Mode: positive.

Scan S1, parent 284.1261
LARGE (25-100%):
169.1226 [C10H17O2+ (C5H2NNaO lost)], 123.1171 [C9H15+ (C6H4NNaO3 lost)], 267.9792, 225.9691, 80.9482
SMALL (0-25%):
151.1121 [C10H15O+ (C5H4NNaO2 lost)], 90.9768, 81.0702 [C6H9+], 67.0546 [C5H7+], 133.1019 [C10H13+ (C5H6NNaO3 lost)], 93.0700 [C7H9+ (C8H10NNaO3 lost)], 143.0734, 124.1208, 158.0843, 135.0688, 117.0574, 98.0794, 123.0887
ID: Composition C15H19NNaO3+; not identified further. This ion alone may not settle the call. Confidence 0.94. RT 2.7 min.

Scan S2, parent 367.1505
LARGE (25-100%):
229.0975 [C13H13N2O2+ (C4H10O5 lost)], 188.0711 [C11H10NO2+ (C6H13NO5 lost)], 349.1399, 146.0604 [C9H8NO+], 332.1136 [C17H18NO6+ (H2O + NH3 lost)], 144.0810 [C10H10N+], 156.0809 [C11H10N+]
SMALL (0-25%):
130.0656 [C9H8N+], 202.0866 [C12H12NO2+ (C5H11NO5 lost)], 276.1229 [C15H18NO4+ (C2H5NO3 lost)], 258.1127 [C15H16NO3+ (C2H7NO4 lost)], 331.1291, 85.0285 [C4H5O2+], 132.0812 [C9H10N+], 168.0810 [C12H10N+ (C5H13NO7 lost)], 218.0664 [C8H12NO6+ (C9H11NO lost)], 230.1008, 333.1166
ID: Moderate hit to 1-beta-D-Glucopyranosyl-L-tryptophan, NC(Cc1cn(C2OC(CO)C(O)C(O)C2O)c2ccccc12)C(=O)O; C17H22N2O7 as [M+H]+. The formula is firmer than the structure. RT 0.9 min.

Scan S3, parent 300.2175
LARGE (25-100%):
85.0286 [C4H5O2+], 300.2174 [C16H30NO4+ precursor]
SMALL (0-25%):
139.1123 [C9H15O+ (C7H15NO3 lost)], 241.1440 [C13H21O4+ (C3H9N lost)], 69.0703 [C5H9+], 60.0813 [C3H10N+], 111.1171 [C8H15+ (C8H15NO4 lost)], 126.1281 [C8H16N+ (C8H14O4 lost)], 89.0599, 86.0967, 91.8918, 242.1475, 86.0319, 121.1015, 96.9222, 95.0858
ID: [M+H]+ of CAR 9:1, C16H29NO4 (rule-based lipid annotation). RT 3.4 min.

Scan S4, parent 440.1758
LARGE (25-100%):
440.1757 [C16H27N5NaO8+ precursor], 341.1071 [C11H18N4NaO7+ (C5H9NO lost)], 212.0645 [C6H11N3NaO4+], 311.1329 [C11H20N4NaO5+ (C5H7NO3 lost)]
SMALL (0-25%):
342.1099, 422.1647 [C16H25N5NaO7+ (H2O lost)], 324.0811 [C11H15N3NaO7+ (C5H12N2O lost)], 323.0963 [C11H16N4NaO6+ (C5H11NO2 lost)], 80.9481, 312.1359, 284.0860 [C9H15N3NaO6+ (C7H12N2O2 lost)], 125.0836, 213.0674, 409.1938, 184.0138, 122.0686 [C4H9N3Na+], 158.1009, 78.9936
ID: Ion C16H27N5NaO8+, likely [M+Na]+ of C16H27N5O8; structure open. Confidence 0.99. RT 0.5 min.
Candidates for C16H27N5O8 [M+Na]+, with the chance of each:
- CC(C)C(NC(=O)CNC(=O)C(CC(N)=O)NC(=O)CCC(N)C(=O)O)C(=O)O (in silico): 0.11
- none of these: 0.89

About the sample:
Organism: Homo sapiens
Instrument: Q Exactive
Material: serum
Dataset: U19 T1000 Serum Untargeted Metabolomics
MassIVE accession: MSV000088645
